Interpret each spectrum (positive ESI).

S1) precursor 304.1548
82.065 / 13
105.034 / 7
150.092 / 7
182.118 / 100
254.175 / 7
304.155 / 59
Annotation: C17H21NO4, seen as [M+H]+. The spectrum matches Cocaine, C1CC2C(C(=O)OC)C(OC(=O)c3ccccc3)CC1N2C (MSI level 2). tR 5.2 min.
Annotated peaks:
- 82.065 C5H8N+
- 105.034 C7H5O+ benzoyl
- 150.092 C9H12NO+ (loss of C8H10O3)
- 182.118 C10H16NO2+ (*C1CC2CCC(C1C(=O)OC)N2C)
- 304.155 C17H22NO4+ precursor

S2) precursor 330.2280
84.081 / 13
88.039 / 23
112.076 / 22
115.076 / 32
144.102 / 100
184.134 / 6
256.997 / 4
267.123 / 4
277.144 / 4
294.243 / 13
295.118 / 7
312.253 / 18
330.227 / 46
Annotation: The ion is C17H32NO5+. Estimated probability 0.99. tR 5.2 min.
Annotated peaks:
- 84.081 C5H10N+
- 88.039 C3H6NO2+
- 112.076 C6H10NO+
- 115.076 C6H11O2+
- 144.102 C7H14NO2+ (loss of C10H18O3)
- 184.134 C10H18NO2+ (loss of C7H14O3)
- 330.227 C17H32NO5+ precursor

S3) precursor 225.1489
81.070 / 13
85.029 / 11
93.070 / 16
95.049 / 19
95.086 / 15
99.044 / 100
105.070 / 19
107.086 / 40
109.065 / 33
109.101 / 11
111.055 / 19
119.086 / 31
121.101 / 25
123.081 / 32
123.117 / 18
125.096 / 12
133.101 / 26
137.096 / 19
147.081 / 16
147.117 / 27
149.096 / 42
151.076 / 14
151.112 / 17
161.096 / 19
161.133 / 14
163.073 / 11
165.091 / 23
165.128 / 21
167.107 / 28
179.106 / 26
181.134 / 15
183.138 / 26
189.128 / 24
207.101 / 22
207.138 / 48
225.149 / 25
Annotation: Ion C13H21O3+, likely [M+H]+ of C13H20O3; structure open. Estimated probability 0.81. tR 5.2 min.
Annotated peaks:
- 81.070 C6H9+ (loss of C7H12O3)
- 85.029 C4H5O2+ (loss of C9H16O)
- 93.070 C7H9+ (loss of C6H12O3)
- 95.049 C6H7O+ (loss of C7H14O2)
- 95.086 C7H11+ (loss of C6H10O3)
- 99.044 C5H7O2+ (loss of C8H14O)
- 105.070 C8H9+ (loss of C5H12O3)
- 107.086 C8H11+ (loss of C5H10O3)
- 109.065 C7H9O+ (loss of C6H12O2)
- 109.101 C8H13+ (loss of C5H8O3)
- 119.086 C9H11+ (loss of C4H10O3)
- 121.101 C9H13+ (loss of C4H8O3)
- 123.081 C8H11O+ (loss of C5H10O2)
- 123.117 C9H15+ (loss of C4H6O3)
- 125.096 C8H13O+ (loss of C5H8O2)
- 137.096 C9H13O+ (loss of C4H8O2)
- 147.081 C10H11O+ (loss of C3H10O2)
- 147.117 C11H15+ (loss of C2H6O3)
- 149.096 C10H13O+ (loss of C3H8O2)
- 151.076 C9H11O2+ (loss of C4H10O)
- 151.112 C10H15O+ (loss of C3H6O2)
- 161.096 C11H13O+ (loss of C2H8O2)
- 161.133 C12H17+ (loss of CH2O2 + H2O)
- 165.091 C10H13O2+ (loss of C3H8O)
- 165.128 C11H17O+ (loss of C2H4O2)
- 167.107 C10H15O2+ (loss of C3H6O)
- 179.106 C11H15O2+ (loss of C2H6O)
- 183.138 C11H19O2+ (loss of C2H2O)
- 189.128 C13H17O+ (loss of 2 H2O)
- 207.138 C13H19O2+ (loss of H2O)
- 225.149 C13H21O3+ precursor

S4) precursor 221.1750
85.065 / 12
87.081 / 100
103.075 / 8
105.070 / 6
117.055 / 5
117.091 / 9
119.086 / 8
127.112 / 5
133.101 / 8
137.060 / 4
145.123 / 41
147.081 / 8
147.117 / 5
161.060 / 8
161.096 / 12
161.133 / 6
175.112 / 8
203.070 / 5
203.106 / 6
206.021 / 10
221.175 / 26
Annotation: Ion C11H25O4+, likely [M+H]+ of C11H24O4; structure open. Class: Organooxygen compounds. Estimated probability 0.98. tR 5.2 min.
Annotated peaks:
- 85.065 C5H9O+ (loss of C6H16O3)
- 87.081 C5H11O+ (loss of C6H14O3)
- 103.075 C5H11O2+ (loss of C6H14O2)
- 105.070 C8H9+ (loss of C3H16O4)
- 117.055 C5H9O3+ (loss of C6H16O)
- 117.091 C6H13O2+ (loss of C5H12O2)
- 119.086 C9H11+ (loss of C2H14O4)
- 127.112 C8H15O+ (loss of C3H10O3)
- 145.123 C8H17O2+ (loss of C3H8O2)
- 221.175 C11H25O4+ precursor

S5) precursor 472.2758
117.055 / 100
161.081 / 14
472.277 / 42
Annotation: Ion C20H42NO11+, likely [M+NH4]+ of C20H38O11; structure open. Estimated probability 0.88. tR 5.2 min.
Ranked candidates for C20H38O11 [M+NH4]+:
- 12% CCOC(=O)CCOCCOCCOCCOCCOCCOCCOCC(=O)OC
- 5% COC(=O)COCCOCCOCCOCCOCCOCCOCCOCC(C)=O (in silico)
- 3% COC(=O)CCCOCCOCCOCCOCCOCCOCCOCC(=O)OC (in silico)
- 80% not listed
Annotated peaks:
- 117.055 C5H9O3+
- 161.081 C7H13O4+
- 472.277 C20H42NO11+ precursor

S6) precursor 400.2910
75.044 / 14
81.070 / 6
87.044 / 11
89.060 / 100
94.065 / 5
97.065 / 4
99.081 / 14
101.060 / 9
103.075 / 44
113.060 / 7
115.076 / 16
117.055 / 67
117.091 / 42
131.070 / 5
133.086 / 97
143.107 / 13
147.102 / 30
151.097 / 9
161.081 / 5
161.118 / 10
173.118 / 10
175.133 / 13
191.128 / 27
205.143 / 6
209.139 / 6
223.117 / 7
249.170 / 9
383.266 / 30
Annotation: Ion C18H42NO8+, likely [M+NH4]+ of C18H38O8; structure open. Class: Organooxygen compounds. Estimated probability 0.91. tR 5.3 min.
Annotated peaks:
- 75.044 C3H7O2+
- 81.070 C6H9+
- 87.044 C4H7O2+
- 89.060 C4H9O2+
- 97.065 C6H9O+
- 99.081 C6H11O+
- 101.060 C5H9O2+
- 103.075 C5H11O2+
- 113.060 C6H9O2+
- 115.076 C6H11O2+
- 117.055 C5H9O3+
- 117.091 C6H13O2+
- 131.070 C6H11O3+
- 143.107 C8H15O2+
- 147.102 C7H15O3+
- 151.097 C6H15O4+
- 161.081 C7H13O4+
- 161.118 C8H17O3+
- 173.118 C9H17O3+
- 175.133 C9H19O3+
- 191.128 C9H19O4+
- 205.143 C10H21O4+ (loss of C8H21NO4)
- 209.139 C9H21O5+ (loss of C9H21NO3)

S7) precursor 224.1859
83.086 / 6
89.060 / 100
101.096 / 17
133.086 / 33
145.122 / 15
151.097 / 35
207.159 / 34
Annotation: Best structure, with high confidence: Triethylene glycol monobutyl ether, CCCCOCCOCCOCCO (C10H22O4, [M+NH4]+). Class: Organooxygen compounds. Estimated probability 0.96. tR 5.3 min.
Ranked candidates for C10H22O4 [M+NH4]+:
- 96% Triethylene glycol monobutyl ether, CCCCOCCOCCOCCO
- 4% not listed
Annotated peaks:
- 83.086 C6H11+ (loss of C4H15NO4)
- 89.060 C4H9O2+ (*CCOCCO)
- 101.096 C6H13O+ (*CCOCCCC)
- 145.122 C8H17O2+ (*CCOCCOCCCC)
- 151.097 C6H15O4+ (*OCCOCCOCCO)
- 207.159 C10H23O4+ (loss of NH3)

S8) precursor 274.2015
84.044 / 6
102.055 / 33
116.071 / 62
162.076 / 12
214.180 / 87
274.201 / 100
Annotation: The ion is C14H28NO4+. Estimated probability 1.00. tR 5.3 min.
Annotated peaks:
- 84.044 C4H6NO+ (loss of C10H22O3)
- 102.055 C4H8NO2+ (loss of C10H20O2)
- 116.071 C5H10NO2+ (loss of C9H18O2)
- 162.076 C6H12NO4+ (loss of C8H16)
- 214.180 C12H24NO2+ (loss of C2H4O2)
- 274.201 C14H28NO4+ precursor

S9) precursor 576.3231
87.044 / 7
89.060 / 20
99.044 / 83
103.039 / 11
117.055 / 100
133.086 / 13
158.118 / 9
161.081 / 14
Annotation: Ion C24H50NO14+, likely [M+NH4]+ of C24H46O14; structure open. Estimated probability 0.99. tR 5.3 min.
Ranked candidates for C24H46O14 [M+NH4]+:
- 43% O=C(O)CCOCCOCCOCCOCCOCCOCCOCCOCCOCCOCCC(=O)O
- 3% O=C(CCOCCOCCC(=O)OCCOCCOCCOCCO)OCCOCCOCCOCCO (in silico)
- 54% not listed
Annotated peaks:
- 87.044 C4H7O2+
- 89.060 C4H9O2+
- 99.044 C5H7O2+
- 103.039 C4H7O3+
- 117.055 C5H9O3+
- 158.118 C8H16NO2+
- 161.081 C7H13O4+

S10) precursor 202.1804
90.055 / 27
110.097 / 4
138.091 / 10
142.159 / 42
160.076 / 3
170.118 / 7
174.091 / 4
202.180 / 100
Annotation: Ion C11H24NO2+, likely [M+H]+ of C11H23NO2; structure open. Class: Carboxylic acids and derivatives. Estimated probability 0.98. tR 5.3 min.
Ranked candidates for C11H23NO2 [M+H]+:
- 6% CCCCCC(CC)NC(C)C(=O)O
- 4% 3-(octylamino)propanoic acid, CCCCCCCCNCCC(=O)O
- 90% not listed
Annotated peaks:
- 90.055 C3H8NO2+ (loss of C8H16)
- 110.097 C7H12N+ (loss of C4H12O2)
- 142.159 C9H20N+ (loss of C2H4O2)
- 202.180 C11H24NO2+ precursor

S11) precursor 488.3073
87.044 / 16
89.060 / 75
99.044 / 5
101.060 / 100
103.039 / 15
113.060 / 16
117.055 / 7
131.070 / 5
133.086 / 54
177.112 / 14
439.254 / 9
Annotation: Ion C21H46NO11+, likely [M+NH4]+ of C21H42O11; structure open. Estimated probability 0.97. tR 5.3 min.
Annotated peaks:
- 87.044 C4H7O2+
- 89.060 C4H9O2+
- 99.044 C5H7O2+
- 101.060 C5H9O2+
- 103.039 C4H7O3+
- 113.060 C6H9O2+
- 117.055 C5H9O3+
- 131.070 C6H11O3+
- 177.112 C8H17O4+
- 439.254 C20H39O10+ (loss of CH7NO)

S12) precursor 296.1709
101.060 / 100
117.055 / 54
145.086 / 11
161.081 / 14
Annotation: Ion C12H26NO7+, likely [M+NH4]+ of C12H22O7; structure open. Estimated probability 0.93. tR 5.3 min.
Annotated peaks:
- 101.060 C5H9O2+ (loss of C7H17NO5)
- 117.055 C5H9O3+ (loss of C7H17NO4)
- 145.086 C7H13O3+ (loss of C5H13NO4)
- 161.081 C7H13O4+ (loss of C5H13NO3)

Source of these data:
Source given for the study: environmental samples
Mass spectrometer: Q Exactive
Sample: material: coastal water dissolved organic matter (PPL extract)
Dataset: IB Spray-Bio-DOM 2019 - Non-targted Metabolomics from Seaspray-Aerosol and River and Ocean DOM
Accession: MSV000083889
